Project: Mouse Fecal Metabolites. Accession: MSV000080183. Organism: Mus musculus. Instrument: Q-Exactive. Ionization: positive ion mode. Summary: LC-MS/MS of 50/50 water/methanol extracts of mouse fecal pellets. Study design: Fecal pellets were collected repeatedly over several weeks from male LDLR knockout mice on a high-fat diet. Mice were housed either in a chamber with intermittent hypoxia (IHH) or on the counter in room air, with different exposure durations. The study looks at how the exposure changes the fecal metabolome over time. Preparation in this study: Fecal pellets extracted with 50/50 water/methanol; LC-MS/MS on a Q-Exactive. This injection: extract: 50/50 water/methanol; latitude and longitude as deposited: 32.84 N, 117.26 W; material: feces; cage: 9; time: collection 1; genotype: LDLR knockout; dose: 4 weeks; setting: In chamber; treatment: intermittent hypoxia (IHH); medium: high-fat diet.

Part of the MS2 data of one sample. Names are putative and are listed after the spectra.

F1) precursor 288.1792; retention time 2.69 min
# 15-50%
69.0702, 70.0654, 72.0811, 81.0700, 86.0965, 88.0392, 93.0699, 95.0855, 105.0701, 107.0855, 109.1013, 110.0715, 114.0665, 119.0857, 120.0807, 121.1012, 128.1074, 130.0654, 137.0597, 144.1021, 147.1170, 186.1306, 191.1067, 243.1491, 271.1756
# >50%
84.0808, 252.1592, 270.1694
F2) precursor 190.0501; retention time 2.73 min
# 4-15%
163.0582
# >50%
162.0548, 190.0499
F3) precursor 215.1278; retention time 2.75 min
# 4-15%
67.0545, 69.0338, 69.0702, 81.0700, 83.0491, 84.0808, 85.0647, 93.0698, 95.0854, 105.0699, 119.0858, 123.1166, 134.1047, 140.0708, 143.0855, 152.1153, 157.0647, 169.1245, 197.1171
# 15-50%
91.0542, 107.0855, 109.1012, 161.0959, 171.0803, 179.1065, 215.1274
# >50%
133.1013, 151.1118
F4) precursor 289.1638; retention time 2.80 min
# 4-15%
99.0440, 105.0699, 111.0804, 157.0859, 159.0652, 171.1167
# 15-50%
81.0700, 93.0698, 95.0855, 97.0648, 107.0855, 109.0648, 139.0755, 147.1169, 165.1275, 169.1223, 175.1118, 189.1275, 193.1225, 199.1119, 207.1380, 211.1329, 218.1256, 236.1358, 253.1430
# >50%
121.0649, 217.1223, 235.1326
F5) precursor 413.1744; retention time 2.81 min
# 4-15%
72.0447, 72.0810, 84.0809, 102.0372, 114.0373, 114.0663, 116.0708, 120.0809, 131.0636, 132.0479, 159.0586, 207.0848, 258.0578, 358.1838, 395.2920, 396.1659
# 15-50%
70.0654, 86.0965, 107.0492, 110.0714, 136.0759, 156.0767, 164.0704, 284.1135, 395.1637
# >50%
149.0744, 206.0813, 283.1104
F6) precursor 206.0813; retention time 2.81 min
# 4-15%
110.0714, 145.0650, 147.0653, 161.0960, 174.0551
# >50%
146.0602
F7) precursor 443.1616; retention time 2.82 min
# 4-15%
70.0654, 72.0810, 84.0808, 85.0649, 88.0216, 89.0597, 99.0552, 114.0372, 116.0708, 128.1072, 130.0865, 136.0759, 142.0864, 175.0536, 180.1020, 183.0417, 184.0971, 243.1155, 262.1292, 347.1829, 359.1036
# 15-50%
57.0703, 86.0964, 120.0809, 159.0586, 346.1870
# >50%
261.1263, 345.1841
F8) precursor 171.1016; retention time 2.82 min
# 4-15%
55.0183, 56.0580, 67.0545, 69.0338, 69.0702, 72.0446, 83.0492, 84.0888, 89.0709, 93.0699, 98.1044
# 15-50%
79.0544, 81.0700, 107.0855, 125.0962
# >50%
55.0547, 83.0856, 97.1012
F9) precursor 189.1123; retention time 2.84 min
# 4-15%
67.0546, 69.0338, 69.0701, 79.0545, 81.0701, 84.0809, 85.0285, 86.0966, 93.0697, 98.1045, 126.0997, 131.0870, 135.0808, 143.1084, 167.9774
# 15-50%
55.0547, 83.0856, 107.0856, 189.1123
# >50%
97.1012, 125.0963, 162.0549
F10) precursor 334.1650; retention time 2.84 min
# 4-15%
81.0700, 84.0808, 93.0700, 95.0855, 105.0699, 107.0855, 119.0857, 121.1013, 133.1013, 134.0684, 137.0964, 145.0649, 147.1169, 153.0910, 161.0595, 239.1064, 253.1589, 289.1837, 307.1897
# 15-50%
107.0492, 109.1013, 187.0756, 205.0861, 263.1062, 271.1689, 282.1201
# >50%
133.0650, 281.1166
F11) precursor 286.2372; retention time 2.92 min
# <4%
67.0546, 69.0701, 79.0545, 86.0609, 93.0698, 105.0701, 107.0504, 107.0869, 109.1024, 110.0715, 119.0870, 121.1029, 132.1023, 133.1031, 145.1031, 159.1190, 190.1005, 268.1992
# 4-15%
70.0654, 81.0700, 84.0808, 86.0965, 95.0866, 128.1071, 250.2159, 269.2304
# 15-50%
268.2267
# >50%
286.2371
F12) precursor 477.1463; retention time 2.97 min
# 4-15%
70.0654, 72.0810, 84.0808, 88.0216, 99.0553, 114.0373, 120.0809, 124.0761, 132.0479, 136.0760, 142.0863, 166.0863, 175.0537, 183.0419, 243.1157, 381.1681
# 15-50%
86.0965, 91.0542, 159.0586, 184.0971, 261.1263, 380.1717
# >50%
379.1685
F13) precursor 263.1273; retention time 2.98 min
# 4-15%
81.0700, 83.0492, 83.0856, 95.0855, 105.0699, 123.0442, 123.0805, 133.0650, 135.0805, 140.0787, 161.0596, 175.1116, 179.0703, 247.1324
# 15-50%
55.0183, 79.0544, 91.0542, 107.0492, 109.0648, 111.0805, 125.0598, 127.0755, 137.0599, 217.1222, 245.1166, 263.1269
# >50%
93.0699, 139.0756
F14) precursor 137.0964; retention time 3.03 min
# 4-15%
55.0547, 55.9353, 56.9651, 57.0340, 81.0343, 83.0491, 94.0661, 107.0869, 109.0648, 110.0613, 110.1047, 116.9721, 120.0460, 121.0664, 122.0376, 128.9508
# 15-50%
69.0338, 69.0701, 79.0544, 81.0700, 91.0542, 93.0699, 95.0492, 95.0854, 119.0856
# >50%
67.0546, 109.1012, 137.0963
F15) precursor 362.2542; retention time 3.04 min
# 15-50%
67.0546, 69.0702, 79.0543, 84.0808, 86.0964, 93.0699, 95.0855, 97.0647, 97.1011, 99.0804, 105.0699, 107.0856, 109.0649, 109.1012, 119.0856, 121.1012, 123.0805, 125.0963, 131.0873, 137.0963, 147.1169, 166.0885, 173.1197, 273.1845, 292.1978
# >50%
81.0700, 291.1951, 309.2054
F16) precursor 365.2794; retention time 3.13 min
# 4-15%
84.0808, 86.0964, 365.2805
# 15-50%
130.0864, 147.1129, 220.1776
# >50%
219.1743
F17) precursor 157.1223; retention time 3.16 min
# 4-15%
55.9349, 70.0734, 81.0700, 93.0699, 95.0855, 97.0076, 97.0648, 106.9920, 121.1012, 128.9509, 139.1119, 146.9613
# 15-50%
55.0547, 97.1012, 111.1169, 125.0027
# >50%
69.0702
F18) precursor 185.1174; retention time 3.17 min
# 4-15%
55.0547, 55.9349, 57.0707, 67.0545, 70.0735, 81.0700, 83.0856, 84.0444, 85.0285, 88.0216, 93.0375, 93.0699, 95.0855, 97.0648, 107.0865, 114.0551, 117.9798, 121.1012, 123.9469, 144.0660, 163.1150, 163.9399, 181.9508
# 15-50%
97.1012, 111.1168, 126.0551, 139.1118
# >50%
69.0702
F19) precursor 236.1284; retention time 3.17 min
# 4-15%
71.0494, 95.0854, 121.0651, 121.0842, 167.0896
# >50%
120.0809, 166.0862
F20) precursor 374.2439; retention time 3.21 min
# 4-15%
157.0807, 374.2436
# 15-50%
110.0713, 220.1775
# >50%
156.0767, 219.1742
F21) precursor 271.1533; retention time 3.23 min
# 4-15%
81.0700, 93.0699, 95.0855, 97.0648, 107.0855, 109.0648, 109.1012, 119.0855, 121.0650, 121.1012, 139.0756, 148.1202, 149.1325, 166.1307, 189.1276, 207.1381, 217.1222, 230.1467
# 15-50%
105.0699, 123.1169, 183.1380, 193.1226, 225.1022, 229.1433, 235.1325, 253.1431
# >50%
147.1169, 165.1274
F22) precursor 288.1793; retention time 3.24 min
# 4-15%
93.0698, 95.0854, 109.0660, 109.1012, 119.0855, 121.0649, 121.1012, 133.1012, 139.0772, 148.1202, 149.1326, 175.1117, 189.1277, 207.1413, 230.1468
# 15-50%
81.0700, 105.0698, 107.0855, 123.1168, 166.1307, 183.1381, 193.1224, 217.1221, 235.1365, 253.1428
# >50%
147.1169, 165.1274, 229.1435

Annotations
F1 (288.1792): Best ion formula, uncertain: C14H26NO5+.
Peak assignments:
69.0702 C5H9+
70.0654 C4H8N+
72.0811 C4H10N+
81.0700 C6H9+
84.0808 C5H10N+
86.0965 C5H12N+
88.0392 C3H6NO2+
93.0699 C7H9+ (C7H17NO5 lost)
95.0855 C7H11+ (C7H15NO5 lost)
105.0701 C8H9+ (C6H17NO5 lost)
107.0855 C8H11+ (C6H15NO5 lost)
109.1013 C8H13+ (C6H13NO5 lost)
119.0857 C9H11+ (C5H15NO5 lost)
120.0807 C8H10N+ (C6H16O5 lost)
128.1074 C7H14NO+ (C7H12O4 lost)
130.0654 C9H8N+ (C5H18O5 lost)
137.0597 C8H9O2+ (C6H17NO3 lost)
144.1021 C7H14NO2+ (C7H12O3 lost)
147.1170 C11H15+ (C3H11NO5 lost)
191.1067 C12H15O2+ (C2H11NO3 lost)
252.1592 C14H22NO3+ (2 H2O lost)
270.1694 C14H24NO4+ (H2O lost)
F2 (190.0501): Composition C10H8NO3+; not identified further. Likely class: Quinolines and derivatives.
Peak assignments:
162.0548 C9H8NO2+ (CO lost)
190.0499 precursor
F3 (215.1278): Composition C11H19O4+; not identified further.
Peak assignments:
67.0545 C5H7+ (C6H12O4 lost)
69.0338 C4H5O+ (C7H14O3 lost)
69.0702 C5H9+ (C6H10O4 lost)
81.0700 C6H9+ (C5H10O4 lost)
83.0491 C5H7O+ (C6H12O3 lost)
85.0647 C5H9O+ (C6H10O3 lost)
91.0542 C7H7+ (C4H12O4 lost)
93.0698 C7H9+ (C4H10O4 lost)
95.0854 C7H11+ (C4H8O4 lost)
105.0699 C8H9+ (C3H10O4 lost)
107.0855 C8H11+ (C3H8O4 lost)
109.1012 C8H13+ (C3H6O4 lost)
119.0858 C9H11+ (C2H8O4 lost)
123.1166 C9H15+ (C2H4O4 lost)
133.1013 C10H13+ (CH6O4 lost)
143.0855 C11H11+ (H8O4 lost)
151.1118 C10H15O+ (CH2O2 + H2O lost)
161.0959 C11H13O+ (3 H2O lost)
179.1065 C11H15O2+ (2 H2O lost)
197.1171 C11H17O3+ (H2O lost)
215.1274 precursor
F4 (289.1638): Ion C14H25O6+, likely [M+H]+ of C14H24O6; structure open.
Peak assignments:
81.0700 C6H9+
93.0698 C7H9+ (C7H16O6 lost)
95.0855 C7H11+ (C7H14O6 lost)
97.0648 C6H9O+ (C8H16O5 lost)
99.0440 C5H7O2+ (C9H18O4 lost)
105.0699 C8H9+ (C6H16O6 lost)
107.0855 C8H11+ (C6H14O6 lost)
109.0648 C7H9O+ (C7H16O5 lost)
111.0804 C7H11O+ (C7H14O5 lost)
121.0649 C8H9O+ (C6H16O5 lost)
139.0755 C8H11O2+ (C6H14O4 lost)
147.1169 C11H15+ (C3H10O6 lost)
157.0859 C8H13O3+ (C6H12O3 lost)
159.0652 C7H11O4+ (C7H14O2 lost)
165.1275 C11H17O+ (C3H8O5 lost)
169.1223 C10H17O2+ (C4H8O4 lost)
171.1167 C13H15+ (CH10O6 lost)
175.1118 C12H15O+ (C2H10O5 lost)
189.1275 C13H17O+ (CH8O5 lost)
193.1225 C12H17O2+ (C2H8O4 lost)
199.1119 C14H15O+ (H10O5 lost)
207.1380 C13H19O2+ (CH6O4 lost)
211.1329 C12H19O3+ (C2H6O3 lost)
217.1223 C14H17O2+ (H8O4 lost)
235.1326 C14H19O3+ (3 H2O lost)
253.1430 C14H21O4+ (2 H2O lost)
Ranked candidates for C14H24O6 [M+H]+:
0.30 3,10-dihydroxy-4,9-dimethyldodec-6-enedioic acid, CC(CC=CCC(C)C(O)CC(=O)O)C(O)CC(=O)O
0.70 none of these
F5 (413.1744): Ion C19H29N2O6S+, likely [M+H]+ of C19H28N2O6S; structure open.
Peak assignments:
70.0654 C4H8N+
72.0447 C3H6NO+
72.0810 C4H10N+
84.0809 C5H10N+
86.0965 C5H12N+
102.0372 C4H8NS+
107.0492 C7H7O+
114.0373 C5H8NS+
116.0708 C5H10NO2+
120.0809 C8H10N+
131.0636 C5H11N2S+
132.0479 C5H10NOS+
136.0759 C8H10NO+
149.0744 C5H13N2OS+
159.0586 C6H11N2OS+
164.0704 C9H10NO2+
206.0813 C11H12NO3+
283.1104 C13H19N2O3S+ (C6H10O3 lost)
395.1637 C19H27N2O5S+ (H2O lost)
Ranked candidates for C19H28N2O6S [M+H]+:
0.17 CC(C)(CO)C(O)C(=O)NCCC(=O)NCCSC(=O)Cc1ccc(O)cc1 (in silico)
0.83 none of these
F6 (206.0813): Ion C11H12NO3+, likely [M+H]+ of C11H11NO3; structure open.
Peak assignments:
145.0650 C10H9O+ (CH3NO2 lost)
146.0602 C9H8NO+ (C2H4O2 lost)
174.0551 C10H8NO2+ (CH4O lost)
Ranked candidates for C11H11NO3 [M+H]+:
0.40 Methyl oxindole-3-acetate, COC(=O)CC1C(=O)Nc2ccccc21
0.60 none of these
F7 (443.1616): Ion C16H32N2O8PS+, likely [M+H]+ of C16H31N2O8PS; structure open. Likely class: Carboxylic acids and derivatives.
Peak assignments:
57.0703 C4H9+
70.0654 C4H8N+
72.0810 C4H10N+
84.0808 C5H10N+
85.0649 C5H9O+
86.0964 C5H12N+
88.0216 C3H6NS+
89.0597 C4H9O2+
99.0552 C4H7N2O+
114.0372 C5H8NS+
116.0708 C5H10NO2+
120.0809 C8H10N+
128.1072 C7H14NO+
130.0865 C6H12NO2+
136.0759 C8H10NO+
142.0864 C7H12NO2+
159.0586 C6H11N2OS+
180.1020 C10H14NO2+
183.0417 C5H12O5P+
184.0971 C9H14NO3+
345.1841 C16H29N2O4S+ (H3PO4 lost)
359.1036 C11H24N2O7PS+ (C5H8O lost)
F8 (171.1016): Composition C9H15O3+; not identified further. Likely class: Lactones.
Peak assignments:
55.0183 C3H3O+ (C6H12O2 lost)
55.0547 C4H7+ (C5H8O3 lost)
67.0545 C5H7+ (C4H8O3 lost)
69.0338 C4H5O+ (C5H10O2 lost)
69.0702 C5H9+ (C4H6O3 lost)
79.0544 C6H7+ (C3H8O3 lost)
81.0700 C6H9+ (C3H6O3 lost)
83.0492 C5H7O+ (C4H8O2 lost)
83.0856 C6H11+ (C3H4O3 lost)
93.0699 C7H9+ (C2H6O3 lost)
97.1012 C7H13+ (C2H2O3 lost)
107.0855 C8H11+ (CH2O2 + H2O lost)
125.0962 C8H13O+ (CH2O2 lost)
F9 (189.1123): Ion C9H17O4+, likely [M+H]+ of C9H16O4; structure open. Likely class: Fatty Acyls.
Peak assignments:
55.0547 C4H7+ (C5H10O4 lost)
67.0546 C5H7+ (C4H10O4 lost)
69.0338 C4H5O+ (C5H12O3 lost)
69.0701 C5H9+ (C4H8O4 lost)
79.0545 C6H7+ (C3H10O4 lost)
81.0701 C6H9+ (C3H8O4 lost)
83.0856 C6H11+ (C3H6O4 lost)
85.0285 C4H5O2+ (C5H12O2 lost)
93.0697 C7H9+ (C2H8O4 lost)
97.1012 C7H13+ (C2H4O4 lost)
107.0856 C8H11+ (CH6O4 lost)
125.0963 C8H13O+ (CH2O2 + H2O lost)
135.0808 C9H11O+ (3 H2O lost)
189.1123 precursor
Ranked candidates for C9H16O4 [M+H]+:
0.25 Azelaic acid, O=C(O)CCCCCCCC(=O)O
0.03 3-ethylheptanedioic acid, CCC(CCCC(=O)O)CC(=O)O
0.03 3,4-dimethylheptanedioic acid, CC(CCC(=O)O)C(C)CC(=O)O
0.69 none of these
F10 (334.1650): Ion C18H24NO5+, likely [M+NH4]+ of C18H20O5; structure open.
Peak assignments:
81.0700 C6H9+
93.0700 C7H9+
95.0855 C7H11+
105.0699 C8H9+
107.0492 C7H7O+
107.0855 C8H11+
109.1013 C8H13+
119.0857 C9H11+
133.0650 C9H9O+
133.1013 C10H13+
137.0964 C9H13O+ (C9H11NO4 lost)
145.0649 C10H9O+ (C8H15NO4 lost)
147.1169 C11H15+ (C7H9NO5 lost)
153.0910 C9H13O2+ (C9H11NO3 lost)
161.0595 C10H9O2+ (C8H15NO3 lost)
187.0756 C12H11O2+ (C6H13NO3 lost)
205.0861 C12H13O3+ (C6H11NO2 lost)
239.1064 C16H15O2+ (C2H9NO3 lost)
263.1062 C18H15O2+ (H9NO3 lost)
281.1166 C18H17O3+ (2 H2O + NH3 lost)
F11 (286.2372): Ion C16H32NO3+, likely [M+H]+ of C16H31NO3; structure open.
Peak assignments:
67.0546 C5H7+
69.0701 C5H9+
70.0654 C4H8N+
79.0545 C6H7+
81.0700 C6H9+
84.0808 C5H10N+
86.0609 C4H8NO+
86.0965 C5H12N+
93.0698 C7H9+ (C9H23NO3 lost)
95.0866 C7H11+ (C9H21NO3 lost)
105.0701 C8H9+ (C8H23NO3 lost)
107.0504 C7H7O+ (C9H25NO2 lost)
107.0869 C8H11+ (C8H21NO3 lost)
109.1024 C8H13+ (C8H19NO3 lost)
128.1071 C7H14NO+ (C9H18O2 lost)
132.1023 C6H14NO2+ (C10H18O lost)
250.2159 C16H28NO+ (2 H2O lost)
268.2267 C16H30NO2+ (H2O lost)
286.2371 precursor
Ranked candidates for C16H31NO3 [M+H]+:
0.13 CC1NC(CCCCCCCCCC(=O)O)CCC1O (in silico)
0.87 none of these
F12 (477.1463): Ion C19H30N2O8PS+, likely [M+H]+ of C19H29N2O8PS; structure open. Likely class: Carboxylic acids and derivatives.
Peak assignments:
70.0654 C4H8N+
72.0810 C4H10N+
84.0808 C5H10N+
86.0965 C5H12N+
88.0216 C3H6NS+
91.0542 C7H7+
99.0553 C4H7N2O+
114.0373 C5H8NS+
120.0809 C8H10N+
124.0761 C7H10NO+
132.0479 C5H10NOS+
136.0760 C8H10NO+
142.0863 C7H12NO2+
159.0586 C6H11N2OS+
166.0863 C9H12NO2+
183.0419 C5H12O5P+
184.0971 C9H14NO3+
379.1685 C19H27N2O4S+ (H3PO4 lost)
Ranked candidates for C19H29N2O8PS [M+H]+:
0.22 CC(C)(COP(=O)(O)O)C(O)C(=O)NCCC(=O)NCCSC(=O)Cc1ccccc1 (in silico)
0.78 none of these
F13 (263.1273): Composition C15H19O4+; not identified further.
Peak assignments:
55.0183 C3H3O+
79.0544 C6H7+ (C9H12O4 lost)
81.0700 C6H9+ (C9H10O4 lost)
83.0492 C5H7O+ (C10H12O3 lost)
83.0856 C6H11+ (C9H8O4 lost)
91.0542 C7H7+ (C8H12O4 lost)
93.0699 C7H9+ (C8H10O4 lost)
95.0855 C7H11+ (C8H8O4 lost)
105.0699 C8H9+ (C7H10O4 lost)
107.0492 C7H7O+ (C8H12O3 lost)
109.0648 C7H9O+ (C8H10O3 lost)
111.0805 C7H11O+ (C8H8O3 lost)
123.0442 C7H7O2+ (C8H12O2 lost)
123.0805 C8H11O+ (C7H8O3 lost)
125.0598 C7H9O2+ (C8H10O2 lost)
127.0755 C7H11O2+ (C8H8O2 lost)
133.0650 C9H9O+ (C6H10O3 lost)
135.0805 C9H11O+ (C6H8O3 lost)
137.0599 C8H9O2+ (C7H10O2 lost)
139.0756 C8H11O2+ (C7H8O2 lost)
161.0596 C10H9O2+ (C5H10O2 lost)
175.1116 C12H15O+ (C3H4O3 lost)
179.0703 C10H11O3+ (C5H8O lost)
217.1222 C14H17O2+ (CH2O2 lost)
245.1166 C15H17O3+ (H2O lost)
263.1269 precursor
F14 (137.0964): Composition C9H13O+; not identified further. Co-elutes with F15, which gives this ion as a fragment: possibly formed in the source.
Peak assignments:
55.0547 C4H7+ (C5H6O lost)
57.0340 C3H5O+ (C6H8 lost)
67.0546 C5H7+ (C4H6O lost)
69.0338 C4H5O+ (C5H8 lost)
69.0701 C5H9+ (C4H4O lost)
79.0544 C6H7+ (C3H6O lost)
81.0343 C5H5O+ (C4H8 lost)
81.0700 C6H9+ (C3H4O lost)
83.0491 C5H7O+ (C4H6 lost)
91.0542 C7H7+ (C2H6O lost)
93.0699 C7H9+ (C2H4O lost)
95.0492 C6H7O+ (C3H6 lost)
95.0854 C7H11+ (C2H2O lost)
107.0869 C8H11+ (CH2O lost)
109.0648 C7H9O+ (C2H4 lost)
109.1012 C8H13+ (CO lost)
119.0856 C9H11+ (H2O lost)
137.0963 precursor
F15 (362.2542): Composition C18H36NO6+; not identified further.
Peak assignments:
67.0546 C5H7+
69.0702 C5H9+
79.0543 C6H7+
81.0700 C6H9+
93.0699 C7H9+
95.0855 C7H11+
97.0647 C6H9O+
97.1011 C7H13+
99.0804 C6H11O+
105.0699 C8H9+
107.0856 C8H11+
109.0649 C7H9O+
109.1012 C8H13+
119.0856 C9H11+
123.0805 C8H11O+
125.0963 C8H13O+
137.0963 C9H13O+
147.1169 C11H15+
273.1845 C18H25O2+ (H11NO4 lost)
291.1951 C18H27O3+ (H9NO3 lost)
309.2054 C18H29O4+ (2 H2O + NH3 lost)
F16 (365.2794): Ion C21H37N2O3+, likely [M+H]+ of C21H36N2O3; structure open.
Peak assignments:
84.0808 C5H10N+
86.0964 C5H12N+
130.0864 C6H12NO2+
147.1129 C6H15N2O2+
219.1743 C15H23O+ (C6H14N2O2 lost)
365.2805 precursor
Ranked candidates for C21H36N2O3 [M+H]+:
0.20 CC(C)(C)c1cc(CNCCCCC(N)C(=O)O)cc(C(C)(C)C)c1O (in silico)
0.80 none of these
F17 (157.1223): Composition C9H17O2+; not identified further. Likely class: Lactones.
Peak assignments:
55.0547 C4H7+ (C5H10O2 lost)
69.0702 C5H9+ (C4H8O2 lost)
81.0700 C6H9+ (C3H8O2 lost)
93.0699 C7H9+ (C2H8O2 lost)
95.0855 C7H11+ (C2H6O2 lost)
97.0648 C6H9O+ (C3H8O lost)
97.1012 C7H13+ (C2H4O2 lost)
111.1169 C8H15+ (CH2O2 lost)
139.1119 C9H15O+ (H2O lost)
F18 (185.1174): Composition C10H17O3+; not identified further.
Peak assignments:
55.0547 C4H7+ (C6H10O3 lost)
57.0707 C4H9+ (C6H8O3 lost)
67.0545 C5H7+ (C5H10O3 lost)
69.0702 C5H9+ (C5H8O3 lost)
81.0700 C6H9+ (C4H8O3 lost)
83.0856 C6H11+ (C4H6O3 lost)
85.0285 C4H5O2+ (C6H12O lost)
93.0699 C7H9+ (C3H8O3 lost)
95.0855 C7H11+ (C3H6O3 lost)
97.0648 C6H9O+ (C4H8O2 lost)
97.1012 C7H13+ (C3H4O3 lost)
107.0865 C8H11+ (C2H6O3 lost)
111.1168 C8H15+ (C2H2O3 lost)
139.1118 C9H15O+ (CH2O2 lost)
F19 (236.1284): [M+H]+, C13H17NO3, CCCC(=O)NC(Cc1ccccc1)C(=O)O, Phe-C4:0 [level 2].
Peak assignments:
71.0494 C4H7O+ from *C(=O)CCC
95.0854 C7H11+ (C6H7NO3 lost)
120.0809 C8H10N+ phenylalanine immonium
121.0651 C8H9O+ (C5H9NO2 lost)
166.0862 C9H12NO2+ from *NC(Cc1ccccc1)C(=O)O
F20 (374.2439): Ion C21H32N3O3+, likely [M+H]+ of C21H31N3O3; structure open. Likely class: Carboxylic acids and derivatives.
Peak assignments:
110.0713 C5H8N3+
156.0767 C6H10N3O2+
219.1742 C15H23O+ (C6H9N3O2 lost)
374.2436 precursor
Ranked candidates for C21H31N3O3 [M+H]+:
0.20 CC(C)(C)c1cc(CNC(Cc2cnc[nH]2)C(=O)O)cc(C(C)(C)C)c1O (in silico)
0.80 none of these
F21 (271.1533): Ion C14H23O5+, likely [M+H]+ of C14H22O5; structure open.
Peak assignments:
81.0700 C6H9+ (C8H14O5 lost)
93.0699 C7H9+ (C7H14O5 lost)
95.0855 C7H11+ (C7H12O5 lost)
97.0648 C6H9O+ (C8H14O4 lost)
105.0699 C8H9+ (C6H14O5 lost)
107.0855 C8H11+ (C6H12O5 lost)
109.0648 C7H9O+ (C7H14O4 lost)
109.1012 C8H13+ (C6H10O5 lost)
119.0855 C9H11+ (C5H12O5 lost)
121.0650 C8H9O+ (C6H14O4 lost)
123.1169 C9H15+ (C5H8O5 lost)
139.0756 C8H11O2+ (C6H12O3 lost)
147.1169 C11H15+ (C3H8O5 lost)
149.1325 C11H17+ (C3H6O5 lost)
165.1274 C11H17O+ (C3H6O4 lost)
183.1380 C11H19O2+ (C3H4O3 lost)
189.1276 C13H17O+ (CH6O4 lost)
193.1226 C12H17O2+ (C2H6O3 lost)
207.1381 C13H19O2+ (CH2O2 + H2O lost)
217.1222 C14H17O2+ (3 H2O lost)
229.1433 C12H21O4+ (C2H2O lost)
235.1325 C14H19O3+ (2 H2O lost)
253.1431 C14H21O4+ (H2O lost)
F22 (288.1793): Ion C14H26NO5+, likely [M+NH4]+ of C14H22O5; structure open.
Peak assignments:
81.0700 C6H9+
93.0698 C7H9+ (C7H17NO5 lost)
95.0854 C7H11+ (C7H15NO5 lost)
105.0698 C8H9+ (C6H17NO5 lost)
107.0855 C8H11+ (C6H15NO5 lost)
109.0660 C7H9O+ (C7H17NO4 lost)
109.1012 C8H13+ (C6H13NO5 lost)
119.0855 C9H11+ (C5H15NO5 lost)
121.0649 C8H9O+ (C6H17NO4 lost)
123.1168 C9H15+ (C5H11NO5 lost)
133.1012 C10H13+ (C4H13NO5 lost)
147.1169 C11H15+ (C3H11NO5 lost)
149.1326 C11H17+ (C3H9NO5 lost)
165.1274 C11H17O+ (C3H9NO4 lost)
175.1117 C12H15O+ (C2H11NO4 lost)
183.1381 C11H19O2+ (C3H7NO3 lost)
189.1277 C13H17O+ (CH9NO4 lost)
193.1224 C12H17O2+ (C2H9NO3 lost)
217.1221 C14H17O2+ (H9NO3 lost)
229.1435 C12H21O4+ (C2H5NO lost)
253.1428 C14H21O4+ (H2O + NH3 lost)
